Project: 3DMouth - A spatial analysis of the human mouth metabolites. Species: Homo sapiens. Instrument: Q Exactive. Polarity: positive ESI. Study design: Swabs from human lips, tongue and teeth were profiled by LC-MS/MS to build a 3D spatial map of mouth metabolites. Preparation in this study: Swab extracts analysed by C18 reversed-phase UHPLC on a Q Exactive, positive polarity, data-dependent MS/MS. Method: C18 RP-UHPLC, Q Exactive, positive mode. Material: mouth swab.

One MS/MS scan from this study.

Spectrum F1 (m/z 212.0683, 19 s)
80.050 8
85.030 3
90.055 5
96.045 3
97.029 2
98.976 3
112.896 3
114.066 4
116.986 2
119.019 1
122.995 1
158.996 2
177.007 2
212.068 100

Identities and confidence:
F1 (212.0683): Ion formula C8H15KNO3+; adduct and structure open. This ion alone may not settle the call.
Peak formulas, by exact mass: 80.050: C5H6N+; 85.030: C4H5O2+; 90.055: C3H8NO2+; 96.045: C5H6NO+; 97.029: C5H5O2+; 212.068: C8H15KNO3+ precursor
